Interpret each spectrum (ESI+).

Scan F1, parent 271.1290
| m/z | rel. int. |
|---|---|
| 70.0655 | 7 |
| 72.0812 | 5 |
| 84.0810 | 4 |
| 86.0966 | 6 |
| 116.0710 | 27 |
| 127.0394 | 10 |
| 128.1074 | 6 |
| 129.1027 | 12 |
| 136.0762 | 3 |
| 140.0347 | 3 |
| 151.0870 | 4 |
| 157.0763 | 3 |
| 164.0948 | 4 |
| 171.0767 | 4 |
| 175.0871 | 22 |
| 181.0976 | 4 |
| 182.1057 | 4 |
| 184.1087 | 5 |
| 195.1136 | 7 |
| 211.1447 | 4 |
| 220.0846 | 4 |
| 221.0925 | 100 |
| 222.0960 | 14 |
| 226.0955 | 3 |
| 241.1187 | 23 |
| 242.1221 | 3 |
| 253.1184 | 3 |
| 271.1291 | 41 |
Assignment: Ion C12H19N2O5+, likely [M+H]+ of C12H18N2O5; structure open.
Annotated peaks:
- 70.0655 C4H8N+
- 72.0812 C4H10N+
- 84.0810 C5H10N+
- 86.0966 C5H12N+
- 116.0710 C5H10NO2+
- 127.0394 C6H7O3+
- 128.1074 C7H14NO+
- 129.1027 C6H13N2O+
- 151.0870 C8H11N2O+
- 175.0871 C10H11N2O+
- 195.1136 C10H15N2O2+
- 221.0925 C11H13N2O3+
- 241.1187 C11H17N2O4+
- 271.1291 C12H19N2O5+ precursor

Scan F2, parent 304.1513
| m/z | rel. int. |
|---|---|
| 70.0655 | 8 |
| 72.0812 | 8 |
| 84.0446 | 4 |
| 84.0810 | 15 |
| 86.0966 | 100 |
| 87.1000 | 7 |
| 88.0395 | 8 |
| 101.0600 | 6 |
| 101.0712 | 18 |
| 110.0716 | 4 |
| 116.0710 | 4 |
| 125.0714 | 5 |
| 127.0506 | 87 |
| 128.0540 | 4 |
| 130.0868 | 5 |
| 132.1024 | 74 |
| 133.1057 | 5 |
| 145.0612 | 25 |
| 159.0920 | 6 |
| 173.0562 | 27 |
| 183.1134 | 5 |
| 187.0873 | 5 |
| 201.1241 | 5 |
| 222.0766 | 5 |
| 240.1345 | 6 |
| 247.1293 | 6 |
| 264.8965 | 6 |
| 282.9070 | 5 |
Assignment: Ion C12H22N3O6+, likely [M+H]+ of C12H21N3O6; structure open.
Chance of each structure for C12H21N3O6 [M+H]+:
- Gly-Asp-Leu, CC(C)CC(NC(=O)C(CC(=O)O)NC(=O)CN)C(=O)O (0.11)
- Gly-Asp-Ile, CCC(C)C(NC(=O)C(CC(=O)O)NC(=O)CN)C(=O)O (0.11)
- other (0.78)
Annotated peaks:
- 70.0655 C4H8N+
- 72.0812 C4H10N+
- 84.0810 C5H10N+
- 86.0966 C5H12N+
- 88.0395 C3H6NO2+
- 101.0600 C5H9O2+
- 101.0712 C4H9N2O+
- 125.0714 C6H9N2O+
- 127.0506 C5H7N2O2+
- 130.0868 C6H12NO2+
- 132.1024 C6H14NO2+
- 145.0612 C5H9N2O3+
- 159.0920 C10H11N2+
- 173.0562 C6H9N2O4+
- 183.1134 C9H15N2O2+
- 187.0873 C11H11N2O+
- 201.1241 C9H17N2O3+
- 222.0766 C11H12NO4+
- 240.1345 C11H18N3O3+
- 247.1293 C10H19N2O5+

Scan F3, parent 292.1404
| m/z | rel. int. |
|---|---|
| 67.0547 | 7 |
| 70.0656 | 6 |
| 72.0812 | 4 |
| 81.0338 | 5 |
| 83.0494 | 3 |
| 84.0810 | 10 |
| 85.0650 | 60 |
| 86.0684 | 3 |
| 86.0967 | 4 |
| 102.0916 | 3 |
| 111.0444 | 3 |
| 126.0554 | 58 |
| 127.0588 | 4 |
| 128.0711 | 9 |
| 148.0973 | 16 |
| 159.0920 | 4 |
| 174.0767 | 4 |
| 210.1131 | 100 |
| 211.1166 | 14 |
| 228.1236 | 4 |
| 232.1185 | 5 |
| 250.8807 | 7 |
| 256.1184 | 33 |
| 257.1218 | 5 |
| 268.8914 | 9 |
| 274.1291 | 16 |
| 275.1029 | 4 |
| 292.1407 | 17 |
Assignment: Ion C12H22NO7+, likely [M+H]+ of C12H21NO7; structure open.
Annotated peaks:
- 67.0547 C5H7+
- 70.0656 C4H8N+
- 81.0338 C5H5O+
- 84.0810 C5H10N+
- 85.0650 C5H9O+
- 126.0554 C6H8NO2+
- 128.0711 C6H10NO2+
- 148.0973 C6H14NO3+
- 210.1131 C11H16NO3+
- 232.1185 C10H18NO5+
- 256.1184 C12H18NO5+
- 274.1291 C12H20NO6+
- 292.1407 C12H22NO7+ precursor

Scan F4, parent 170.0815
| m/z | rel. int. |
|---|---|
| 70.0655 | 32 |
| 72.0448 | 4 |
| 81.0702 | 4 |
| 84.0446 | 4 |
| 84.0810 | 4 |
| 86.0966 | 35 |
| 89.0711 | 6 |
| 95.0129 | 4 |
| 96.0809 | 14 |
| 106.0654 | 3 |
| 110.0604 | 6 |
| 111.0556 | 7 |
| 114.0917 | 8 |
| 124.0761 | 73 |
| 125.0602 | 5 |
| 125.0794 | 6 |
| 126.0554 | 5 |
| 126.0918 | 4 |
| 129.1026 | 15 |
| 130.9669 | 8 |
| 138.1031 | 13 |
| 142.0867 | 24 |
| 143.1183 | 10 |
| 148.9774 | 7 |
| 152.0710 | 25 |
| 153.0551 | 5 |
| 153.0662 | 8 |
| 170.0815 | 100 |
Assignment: Composition C8H12NO3+; not identified further. Possibly formed in the source.
Annotated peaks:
- 70.0655 C4H8N+
- 72.0448 C3H6NO+
- 81.0702 C6H9+
- 84.0446 C4H6NO+
- 84.0810 C5H10N+
- 86.0966 C5H12N+
- 95.0129 C5H3O2+
- 96.0809 C6H10N+
- 106.0654 C7H8N+
- 110.0604 C6H8NO+
- 114.0917 C6H12NO+
- 124.0761 C7H10NO+
- 125.0602 C7H9O2+
- 126.0554 C6H8NO2+
- 126.0918 C7H12NO+
- 142.0867 C7H12NO2+
- 152.0710 C8H10NO2+
- 153.0551 C8H9O3+
- 170.0815 C8H12NO3+ precursor

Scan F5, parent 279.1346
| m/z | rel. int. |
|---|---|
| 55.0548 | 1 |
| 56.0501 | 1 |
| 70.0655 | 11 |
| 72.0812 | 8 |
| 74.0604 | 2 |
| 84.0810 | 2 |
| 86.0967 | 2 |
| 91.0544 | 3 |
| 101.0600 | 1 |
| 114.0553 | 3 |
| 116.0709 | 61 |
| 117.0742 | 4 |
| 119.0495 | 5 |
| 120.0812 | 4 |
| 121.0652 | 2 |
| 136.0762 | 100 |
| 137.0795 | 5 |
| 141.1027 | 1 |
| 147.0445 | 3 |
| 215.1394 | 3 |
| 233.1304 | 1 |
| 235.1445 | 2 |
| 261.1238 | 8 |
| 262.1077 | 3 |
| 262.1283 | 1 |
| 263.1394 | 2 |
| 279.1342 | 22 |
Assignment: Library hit: tyrosyl-proline; C14H18N2O4; [M+H]+; NC(Cc1ccc(O)cc1)C(=O)N1CCCC1C(=O)O. Class: Organic acids and derivatives > Carboxylic acids and derivatives. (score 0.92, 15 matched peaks).
Annotated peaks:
- 70.0655 C4H8N+ pyrrolinium (proline/pyrrolidine immonium)
- 72.0812 C4H10N+
- 84.0810 C5H10N+
- 86.0967 C5H12N+
- 91.0544 C7H7+ benzyl/tropylium
- 114.0553 C5H8NO2+ (piece *N1CCCC1C(=O)O)
- 116.0709 C5H10NO2+ (piece *N1CCCC1C(=O)O)
- 119.0495 C8H7O+
- 120.0812 C8H10N+ phenylalanine immonium
- 121.0652 C8H9O+
- 136.0762 C8H10NO+ tyrosine immonium
- 147.0445 C9H7O2+
- 262.1077 C14H16NO4+
- 279.1342 C14H19N2O4+ precursor

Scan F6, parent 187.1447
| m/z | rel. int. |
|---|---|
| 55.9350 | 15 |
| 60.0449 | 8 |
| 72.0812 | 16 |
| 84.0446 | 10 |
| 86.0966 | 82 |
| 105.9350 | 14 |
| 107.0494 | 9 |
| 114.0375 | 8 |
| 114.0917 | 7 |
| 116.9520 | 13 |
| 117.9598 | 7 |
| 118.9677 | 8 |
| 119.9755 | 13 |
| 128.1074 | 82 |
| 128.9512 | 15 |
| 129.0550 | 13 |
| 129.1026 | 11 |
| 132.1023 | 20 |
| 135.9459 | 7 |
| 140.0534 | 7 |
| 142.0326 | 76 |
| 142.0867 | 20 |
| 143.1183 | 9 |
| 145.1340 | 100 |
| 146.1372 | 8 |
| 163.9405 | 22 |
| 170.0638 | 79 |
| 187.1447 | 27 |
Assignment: Composition C9H19N2O2+; not identified further. Class: Carboxylic acids and derivatives. Possibly formed in the source.
Annotated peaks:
- 60.0449 C2H6NO+
- 72.0812 C4H10N+
- 84.0446 C4H6NO+
- 86.0966 C5H12N+
- 114.0917 C6H12NO+
- 128.1074 C7H14NO+
- 129.1026 C6H13N2O+
- 132.1023 C6H14NO2+
- 142.0867 C7H12NO2+
- 143.1183 C7H15N2O+
- 145.1340 C7H17N2O+
- 187.1447 C9H19N2O2+ precursor

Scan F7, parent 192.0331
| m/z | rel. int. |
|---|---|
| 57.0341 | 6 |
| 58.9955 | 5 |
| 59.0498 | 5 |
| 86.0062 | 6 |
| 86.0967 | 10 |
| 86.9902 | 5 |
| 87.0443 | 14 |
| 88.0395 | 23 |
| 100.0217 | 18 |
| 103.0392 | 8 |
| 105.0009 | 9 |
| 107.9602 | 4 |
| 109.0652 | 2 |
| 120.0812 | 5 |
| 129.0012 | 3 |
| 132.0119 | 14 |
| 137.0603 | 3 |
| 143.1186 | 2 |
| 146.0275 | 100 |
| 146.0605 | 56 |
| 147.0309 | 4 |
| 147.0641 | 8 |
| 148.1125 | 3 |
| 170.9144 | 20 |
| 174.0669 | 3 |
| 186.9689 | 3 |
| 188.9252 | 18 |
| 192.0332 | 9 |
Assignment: Ion C6H10NO4S+, likely [M+H]+ of C6H9NO4S; structure open.
Chance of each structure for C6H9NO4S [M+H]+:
- 2-(carboxymethyl)-1,3-thiazolidine-4-carboxylic acid, O=C(O)CC1NC(C(=O)O)CS1 (0.30)
- 2-methyl-1,3-thiazolidine-2,4-dicarboxylic acid, CC1(C(=O)O)NC(C(=O)O)CS1 (0.23)
- thiomorpholine-3,5-dicarboxylic acid, O=C(O)C1CSCC(C(=O)O)N1 (0.07)
- other (0.40)
Annotated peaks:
- 57.0341 C3H5O+
- 58.9955 C2H3S+
- 59.0498 C3H7O+
- 86.0062 C3H4NS+
- 86.9902 C3H3OS+
- 87.0443 C4H7O2+
- 88.0395 C3H6NO2+
- 100.0217 C4H6NS+
- 103.0392 C4H7O3+
- 105.0009 C3H5O2S+
- 132.0119 C4H6NO2S+
- 146.0275 C5H8NO2S+
- 192.0332 C6H10NO4S+ precursor

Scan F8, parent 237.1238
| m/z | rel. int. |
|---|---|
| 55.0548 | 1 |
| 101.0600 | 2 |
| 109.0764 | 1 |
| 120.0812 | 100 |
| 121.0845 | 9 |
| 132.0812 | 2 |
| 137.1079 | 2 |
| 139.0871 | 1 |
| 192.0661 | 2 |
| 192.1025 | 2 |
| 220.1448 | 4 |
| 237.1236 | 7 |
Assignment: Ion C12H17N2O3+, likely [M+H]+ of C12H16N2O3; structure open. Class: Carboxylic acids and derivatives.
Annotated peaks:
- 120.0812 C8H10N+
- 237.1236 C12H17N2O3+ precursor

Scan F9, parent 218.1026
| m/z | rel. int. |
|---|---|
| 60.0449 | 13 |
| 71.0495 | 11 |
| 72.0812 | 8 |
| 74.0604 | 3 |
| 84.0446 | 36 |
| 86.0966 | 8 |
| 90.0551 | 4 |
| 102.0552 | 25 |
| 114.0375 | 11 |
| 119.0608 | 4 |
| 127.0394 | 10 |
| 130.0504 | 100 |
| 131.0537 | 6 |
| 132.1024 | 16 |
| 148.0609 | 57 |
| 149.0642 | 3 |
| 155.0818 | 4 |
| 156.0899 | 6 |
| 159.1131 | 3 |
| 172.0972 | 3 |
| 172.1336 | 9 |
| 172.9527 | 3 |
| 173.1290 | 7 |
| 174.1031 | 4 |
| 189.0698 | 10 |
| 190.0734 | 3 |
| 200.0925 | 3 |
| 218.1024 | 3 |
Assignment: Ion C9H16NO5+, likely [M+H]+ of C9H15NO5; structure open. Class: Carboxylic acids and derivatives.
Chance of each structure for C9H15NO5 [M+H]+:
- 2-(butanoylamino)pentanedioic acid, CCCC(=O)NC(CCC(=O)O)C(=O)O (0.41)
- other (0.59)
Annotated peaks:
- 60.0449 C2H6NO+
- 71.0495 C4H7O+
- 72.0812 C4H10N+
- 84.0446 C4H6NO+
- 86.0966 C5H12N+
- 90.0551 C3H8NO2+
- 102.0552 C4H8NO2+
- 127.0394 C6H7O3+
- 130.0504 C5H8NO3+
- 132.1024 C6H14NO2+
- 148.0609 C5H10NO4+
- 218.1024 C9H16NO5+ precursor

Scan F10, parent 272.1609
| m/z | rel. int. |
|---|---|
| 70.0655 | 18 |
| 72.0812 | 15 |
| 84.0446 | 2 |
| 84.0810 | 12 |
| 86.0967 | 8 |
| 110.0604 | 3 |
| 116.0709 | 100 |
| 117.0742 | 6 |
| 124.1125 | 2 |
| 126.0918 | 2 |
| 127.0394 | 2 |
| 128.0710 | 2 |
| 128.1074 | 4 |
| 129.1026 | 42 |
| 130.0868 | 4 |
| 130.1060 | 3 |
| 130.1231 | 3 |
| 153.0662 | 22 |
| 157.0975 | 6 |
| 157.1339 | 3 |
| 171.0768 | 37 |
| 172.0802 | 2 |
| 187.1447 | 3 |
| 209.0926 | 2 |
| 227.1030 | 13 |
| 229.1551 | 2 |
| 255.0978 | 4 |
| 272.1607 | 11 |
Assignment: Ion C12H22N3O4+, likely [M+H]+ of C12H21N3O4; structure open.
Chance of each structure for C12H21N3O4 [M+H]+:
- Gly-Val-Pro, CC(C)C(NC(=O)CN)C(=O)N1CCCC1C(=O)O (0.13)
- CCC(C)C(NC(N)=O)C(=O)N1CCCC1C(=O)O (in silico) (0.04)
- other (0.83)
Annotated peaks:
- 70.0655 C4H8N+
- 72.0812 C4H10N+
- 84.0810 C5H10N+
- 86.0967 C5H12N+
- 116.0709 C5H10NO2+
- 128.1074 C7H14NO+
- 129.1026 C6H13N2O+
- 153.0662 C7H9N2O2+
- 157.0975 C7H13N2O2+
- 171.0768 C7H11N2O3+
- 227.1030 C10H15N2O4+
- 272.1607 C12H22N3O4+ precursor

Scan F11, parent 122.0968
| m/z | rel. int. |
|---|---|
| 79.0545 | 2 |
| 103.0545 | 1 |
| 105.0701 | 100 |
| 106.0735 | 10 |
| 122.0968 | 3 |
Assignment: Composition C8H12N+; not identified further. Class: Benzene and substituted derivatives.
Annotated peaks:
- 105.0701 C8H9+
- 122.0968 C8H12N+ precursor

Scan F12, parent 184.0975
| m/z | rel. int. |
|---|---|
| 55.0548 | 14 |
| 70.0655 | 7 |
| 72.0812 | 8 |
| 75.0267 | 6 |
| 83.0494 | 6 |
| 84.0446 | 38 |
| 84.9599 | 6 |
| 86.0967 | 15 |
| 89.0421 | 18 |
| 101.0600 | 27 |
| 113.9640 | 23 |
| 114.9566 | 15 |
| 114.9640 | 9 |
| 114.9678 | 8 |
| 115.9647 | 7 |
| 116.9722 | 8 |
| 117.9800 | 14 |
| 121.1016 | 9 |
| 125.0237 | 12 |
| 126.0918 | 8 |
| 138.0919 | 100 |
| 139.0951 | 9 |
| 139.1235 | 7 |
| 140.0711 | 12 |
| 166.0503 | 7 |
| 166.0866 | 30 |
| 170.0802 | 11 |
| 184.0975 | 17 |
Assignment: Composition C9H14NO3+; not identified further.
Annotated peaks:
- 55.0548 C4H7+
- 70.0655 C4H8N+
- 72.0812 C4H10N+
- 83.0494 C5H7O+
- 84.0446 C4H6NO+
- 86.0967 C5H12N+
- 101.0600 C5H9O2+
- 125.0237 C6H5O3+
- 126.0918 C7H12NO+
- 138.0919 C8H12NO+
- 140.0711 C7H10NO2+
- 166.0866 C9H12NO2+
- 184.0975 C9H14NO3+ precursor

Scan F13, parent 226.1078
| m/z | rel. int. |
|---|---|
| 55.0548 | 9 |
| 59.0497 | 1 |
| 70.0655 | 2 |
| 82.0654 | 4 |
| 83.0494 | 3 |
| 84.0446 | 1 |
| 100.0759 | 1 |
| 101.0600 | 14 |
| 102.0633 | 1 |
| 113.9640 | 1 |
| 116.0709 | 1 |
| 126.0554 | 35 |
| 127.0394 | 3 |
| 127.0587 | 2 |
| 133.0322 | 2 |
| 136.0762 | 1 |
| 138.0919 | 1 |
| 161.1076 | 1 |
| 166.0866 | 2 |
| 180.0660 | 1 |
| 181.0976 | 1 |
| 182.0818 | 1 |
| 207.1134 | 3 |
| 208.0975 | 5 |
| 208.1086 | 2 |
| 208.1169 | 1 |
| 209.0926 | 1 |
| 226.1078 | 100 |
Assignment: Composition C11H16NO4+; not identified further.
Annotated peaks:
- 55.0548 C4H7+
- 70.0655 C4H8N+
- 82.0654 C5H8N+
- 83.0494 C5H7O+
- 101.0600 C5H9O2+
- 116.0709 C5H10NO2+
- 126.0554 C6H8NO2+
- 127.0394 C6H7O3+
- 166.0866 C9H12NO2+
- 208.0975 C11H14NO3+
- 226.1078 C11H16NO4+ precursor

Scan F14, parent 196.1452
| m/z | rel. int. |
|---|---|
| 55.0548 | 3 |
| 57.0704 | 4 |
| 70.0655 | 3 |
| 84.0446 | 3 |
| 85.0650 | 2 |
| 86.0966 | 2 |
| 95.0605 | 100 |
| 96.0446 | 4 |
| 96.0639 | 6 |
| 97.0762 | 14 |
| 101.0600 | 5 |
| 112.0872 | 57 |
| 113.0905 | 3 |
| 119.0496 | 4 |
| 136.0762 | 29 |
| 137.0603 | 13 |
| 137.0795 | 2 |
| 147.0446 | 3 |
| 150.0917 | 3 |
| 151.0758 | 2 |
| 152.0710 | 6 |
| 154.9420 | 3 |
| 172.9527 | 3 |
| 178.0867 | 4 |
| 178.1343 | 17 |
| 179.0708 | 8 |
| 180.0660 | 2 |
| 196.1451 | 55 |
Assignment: Ion C10H18N3O+, likely [M+H]+ of C10H17N3O; structure open. Class: Fatty Acyls.
Annotated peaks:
- 95.0605 C5H7N2+
- 97.0762 C5H9N2+
- 112.0872 C5H10N3+
- 136.0762 C8H10NO+
- 178.1343 C10H16N3+
- 196.1451 C10H18N3O+ precursor

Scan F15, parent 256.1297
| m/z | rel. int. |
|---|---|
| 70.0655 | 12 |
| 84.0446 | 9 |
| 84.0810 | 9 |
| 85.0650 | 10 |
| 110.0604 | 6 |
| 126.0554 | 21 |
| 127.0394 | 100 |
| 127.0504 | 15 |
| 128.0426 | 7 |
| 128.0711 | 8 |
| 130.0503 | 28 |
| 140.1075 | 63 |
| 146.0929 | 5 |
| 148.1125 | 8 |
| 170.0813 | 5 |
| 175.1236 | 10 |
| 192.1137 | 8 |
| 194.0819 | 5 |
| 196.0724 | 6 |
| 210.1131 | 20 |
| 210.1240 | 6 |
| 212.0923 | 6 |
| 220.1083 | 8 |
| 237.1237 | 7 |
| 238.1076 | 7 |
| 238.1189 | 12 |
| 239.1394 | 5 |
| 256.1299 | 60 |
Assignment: Ion C11H18N3O4+, likely [M+H]+ of C11H17N3O4; structure open.
Annotated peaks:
- 70.0655 C4H8N+
- 84.0446 C4H6NO+
- 84.0810 C5H10N+
- 85.0650 C5H9O+
- 110.0604 C6H8NO+
- 126.0554 C6H8NO2+
- 127.0394 C6H7O3+
- 127.0504 C5H7N2O2+
- 128.0711 C6H10NO2+
- 130.0503 C5H8NO3+
- 140.1075 C8H14NO+
- 146.0929 C5H12N3O2+
- 148.1125 C10H14N+
- 170.0813 C8H12NO3+
- 192.1137 C10H14N3O+
- 194.0819 C10H12NO3+
- 196.0724 C8H10N3O3+
- 210.1240 C10H16N3O2+
- 212.0923 C10H14NO4+
- 220.1083 C11H14N3O2+
- 238.1189 C11H16N3O3+
- 256.1299 C11H18N3O4+ precursor

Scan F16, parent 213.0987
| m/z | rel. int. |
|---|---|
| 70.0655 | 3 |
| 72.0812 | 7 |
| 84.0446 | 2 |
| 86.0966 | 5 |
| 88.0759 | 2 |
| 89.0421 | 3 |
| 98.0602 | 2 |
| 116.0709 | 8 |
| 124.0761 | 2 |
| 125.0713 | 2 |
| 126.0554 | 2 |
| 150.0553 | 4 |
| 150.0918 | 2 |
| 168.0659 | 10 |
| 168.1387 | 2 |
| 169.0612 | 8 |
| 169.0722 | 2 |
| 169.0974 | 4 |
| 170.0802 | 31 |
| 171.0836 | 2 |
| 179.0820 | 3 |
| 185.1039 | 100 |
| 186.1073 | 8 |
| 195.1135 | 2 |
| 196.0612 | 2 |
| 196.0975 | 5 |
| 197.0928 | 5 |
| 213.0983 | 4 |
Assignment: Ion C8H13N4O3+, likely [M+H]+ of C8H12N4O3; structure open.
Chance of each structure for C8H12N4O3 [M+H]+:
- CN(C=O)c1c(N)n(C)c(=O)n(C)c1=O (0.48)
- other (0.52)
Annotated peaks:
- 72.0812 C4H10N+
- 86.0966 C5H12N+
- 116.0709 C5H10NO2+
- 169.0612 C7H9N2O3+
- 170.0802 C6H10N4O2+•
- 185.1039 C7H13N4O2+
- 213.0983 C8H13N4O3+ precursor

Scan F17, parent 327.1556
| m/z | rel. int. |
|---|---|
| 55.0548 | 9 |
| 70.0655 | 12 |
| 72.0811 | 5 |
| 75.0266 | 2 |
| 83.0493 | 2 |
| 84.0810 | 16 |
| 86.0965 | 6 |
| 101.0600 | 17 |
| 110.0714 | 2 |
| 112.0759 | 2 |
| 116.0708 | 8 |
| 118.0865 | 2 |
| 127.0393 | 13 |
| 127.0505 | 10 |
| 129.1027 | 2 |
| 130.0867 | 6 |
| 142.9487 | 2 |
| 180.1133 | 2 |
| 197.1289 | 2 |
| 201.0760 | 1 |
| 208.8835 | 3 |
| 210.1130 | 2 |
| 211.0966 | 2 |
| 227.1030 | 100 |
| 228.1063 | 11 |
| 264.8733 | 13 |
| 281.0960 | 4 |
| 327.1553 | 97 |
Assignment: Tentative composition C15H23N2O6+.
Annotated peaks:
- 55.0548 C4H7+
- 70.0655 C4H8N+
- 72.0811 C4H10N+
- 84.0810 C5H10N+
- 86.0965 C5H12N+
- 101.0600 C5H9O2+
- 116.0708 C5H10NO2+
- 127.0393 C6H7O3+
- 127.0505 C5H7N2O2+
- 130.0867 C6H12NO2+
- 227.1030 C10H15N2O4+
- 327.1553 C15H23N2O6+ precursor

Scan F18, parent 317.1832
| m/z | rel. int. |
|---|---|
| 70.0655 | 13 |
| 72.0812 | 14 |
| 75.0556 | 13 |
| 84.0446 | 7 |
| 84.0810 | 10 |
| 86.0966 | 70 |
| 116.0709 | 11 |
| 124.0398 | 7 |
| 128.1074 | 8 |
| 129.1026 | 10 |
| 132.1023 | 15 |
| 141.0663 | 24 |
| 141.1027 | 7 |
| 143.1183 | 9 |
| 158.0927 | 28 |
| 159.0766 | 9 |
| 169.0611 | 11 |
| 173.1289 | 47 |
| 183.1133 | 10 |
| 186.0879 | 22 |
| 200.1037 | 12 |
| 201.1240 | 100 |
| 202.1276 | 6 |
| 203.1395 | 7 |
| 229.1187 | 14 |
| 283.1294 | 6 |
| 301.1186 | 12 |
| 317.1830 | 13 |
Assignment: Ion C13H25N4O5+, likely [M+H]+ of C13H24N4O5; structure open.
Annotated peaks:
- 70.0655 C4H8N+
- 72.0812 C4H10N+
- 75.0556 C2H7N2O+
- 84.0446 C4H6NO+
- 84.0810 C5H10N+
- 86.0966 C5H12N+
- 116.0709 C5H10NO2+
- 124.0398 C6H6NO2+
- 128.1074 C7H14NO+
- 129.1026 C6H13N2O+
- 132.1023 C6H14NO2+
- 141.0663 C6H9N2O2+
- 141.1027 C7H13N2O+
- 143.1183 C7H15N2O+
- 158.0927 C6H12N3O2+
- 159.0766 C6H11N2O3+
- 169.0611 C7H9N2O3+
- 173.1289 C8H17N2O2+
- 183.1133 C9H15N2O2+
- 186.0879 C7H12N3O3+
- 200.1037 C8H14N3O3+
- 201.1240 C9H17N2O3+
- 203.1395 C9H19N2O3+
- 229.1187 C10H17N2O4+
- 317.1830 C13H25N4O5+ precursor

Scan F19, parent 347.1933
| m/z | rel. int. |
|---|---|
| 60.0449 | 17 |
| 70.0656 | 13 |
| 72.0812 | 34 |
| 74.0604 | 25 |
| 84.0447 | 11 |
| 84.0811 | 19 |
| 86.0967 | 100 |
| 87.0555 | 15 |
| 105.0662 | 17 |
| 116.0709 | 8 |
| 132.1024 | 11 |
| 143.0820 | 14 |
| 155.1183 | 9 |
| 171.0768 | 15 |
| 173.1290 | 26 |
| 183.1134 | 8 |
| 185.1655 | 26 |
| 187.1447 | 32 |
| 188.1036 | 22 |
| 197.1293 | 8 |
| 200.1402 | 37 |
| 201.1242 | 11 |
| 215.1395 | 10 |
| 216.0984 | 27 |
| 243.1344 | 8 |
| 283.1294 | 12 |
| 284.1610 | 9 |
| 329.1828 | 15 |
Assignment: Ion C14H27N4O6+, likely [M+H]+ of C14H26N4O6; structure open.
Annotated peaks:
- 60.0449 C2H6NO+
- 70.0656 C4H8N+
- 72.0812 C4H10N+
- 74.0604 C3H8NO+
- 84.0447 C4H6NO+
- 84.0811 C5H10N+
- 86.0967 C5H12N+
- 87.0555 C3H7N2O+
- 105.0662 C3H9N2O2+
- 116.0709 C5H10NO2+
- 132.1024 C6H14NO2+
- 143.0820 C6H11N2O2+
- 155.1183 C8H15N2O+
- 171.0768 C7H11N2O3+
- 173.1290 C8H17N2O2+
- 183.1134 C9H15N2O2+
- 185.1655 C10H21N2O+
- 187.1447 C9H19N2O2+
- 188.1036 C7H14N3O3+
- 197.1293 C10H17N2O2+
- 200.1402 C9H18N3O2+
- 201.1242 C9H17N2O3+
- 215.1395 C10H19N2O3+
- 216.0984 C8H14N3O4+
- 243.1344 C11H19N2O4+
- 283.1294 C13H19N2O5+
- 284.1610 C13H22N3O4+
- 329.1828 C14H25N4O5+

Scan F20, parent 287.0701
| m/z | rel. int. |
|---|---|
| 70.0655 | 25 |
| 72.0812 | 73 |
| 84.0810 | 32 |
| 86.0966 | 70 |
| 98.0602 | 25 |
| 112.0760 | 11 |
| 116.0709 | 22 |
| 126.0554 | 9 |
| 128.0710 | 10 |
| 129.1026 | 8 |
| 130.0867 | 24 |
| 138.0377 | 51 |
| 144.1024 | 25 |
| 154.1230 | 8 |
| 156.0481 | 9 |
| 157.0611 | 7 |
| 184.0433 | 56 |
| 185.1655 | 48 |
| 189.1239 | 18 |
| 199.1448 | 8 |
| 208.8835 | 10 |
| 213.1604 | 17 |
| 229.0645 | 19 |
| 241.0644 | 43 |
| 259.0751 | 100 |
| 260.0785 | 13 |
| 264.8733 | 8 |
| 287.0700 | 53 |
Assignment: Tentative composition C11H15N2O5S+.
Annotated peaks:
- 70.0655 C4H8N+
- 72.0812 C4H10N+
- 84.0810 C5H10N+
- 86.0966 C5H12N+
- 98.0602 C5H8NO+
- 112.0760 C6H10NO+
- 116.0709 C5H10NO2+
- 126.0554 C6H8NO2+
- 128.0710 C6H10NO2+
- 130.0867 C6H12NO2+
- 138.0377 C7H8NS+
- 156.0481 C7H10NOS+
- 157.0611 C6H9N2O3+
- 184.0433 C8H10NO2S+
- 229.0645 C9H13N2O3S+
- 241.0644 C10H13N2O3S+
- 259.0751 C10H15N2O4S+
- 287.0700 C11H15N2O5S+ precursor

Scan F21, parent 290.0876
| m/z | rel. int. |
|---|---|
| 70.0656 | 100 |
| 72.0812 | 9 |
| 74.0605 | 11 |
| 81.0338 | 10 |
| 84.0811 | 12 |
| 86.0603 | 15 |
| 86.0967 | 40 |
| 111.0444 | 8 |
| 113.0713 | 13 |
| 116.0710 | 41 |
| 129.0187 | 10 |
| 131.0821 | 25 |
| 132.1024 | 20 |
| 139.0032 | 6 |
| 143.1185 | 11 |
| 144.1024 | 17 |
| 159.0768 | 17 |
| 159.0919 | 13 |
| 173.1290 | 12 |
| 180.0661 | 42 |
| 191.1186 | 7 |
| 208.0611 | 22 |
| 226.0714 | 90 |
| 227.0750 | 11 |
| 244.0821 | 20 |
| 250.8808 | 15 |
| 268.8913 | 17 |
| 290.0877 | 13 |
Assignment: Ion C11H16NO8+, likely [M+H]+ of C11H15NO8; structure open.
Annotated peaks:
- 70.0656 C4H8N+
- 72.0812 C4H10N+
- 74.0605 C3H8NO+
- 81.0338 C5H5O+
- 84.0811 C5H10N+
- 86.0603 C4H8NO+
- 86.0967 C5H12N+
- 111.0444 C6H7O2+
- 116.0710 C5H10NO2+
- 129.0187 C5H5O4+
- 144.1024 C7H14NO2+
- 180.0661 C9H10NO3+
- 208.0611 C10H10NO4+
- 226.0714 C10H12NO5+
- 244.0821 C10H14NO6+
- 290.0877 C11H16NO8+ precursor

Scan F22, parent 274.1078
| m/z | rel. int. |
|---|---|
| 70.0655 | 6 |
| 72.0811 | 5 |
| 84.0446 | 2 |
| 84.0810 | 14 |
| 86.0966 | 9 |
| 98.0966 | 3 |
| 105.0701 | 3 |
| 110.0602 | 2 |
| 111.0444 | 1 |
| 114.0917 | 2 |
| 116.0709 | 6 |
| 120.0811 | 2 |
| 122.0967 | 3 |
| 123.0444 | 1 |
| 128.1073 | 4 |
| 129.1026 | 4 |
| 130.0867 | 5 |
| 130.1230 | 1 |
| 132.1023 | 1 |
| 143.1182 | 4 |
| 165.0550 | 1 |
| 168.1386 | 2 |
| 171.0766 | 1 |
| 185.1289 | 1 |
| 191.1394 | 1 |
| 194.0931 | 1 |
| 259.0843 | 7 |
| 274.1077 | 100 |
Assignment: Tentative composition C15H16NO4+.
Annotated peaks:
- 70.0655 C4H8N+
- 72.0811 C4H10N+
- 84.0446 C4H6NO+
- 84.0810 C5H10N+
- 105.0701 C8H9+
- 110.0602 C6H8NO+
- 111.0444 C6H7O2+
- 116.0709 C5H10NO2+
- 120.0811 C8H10N+
- 122.0967 C8H12N+
- 123.0444 C7H7O2+
- 165.0550 C9H9O3+
- 259.0843 C14H13NO4+•
- 274.1077 C15H16NO4+ precursor
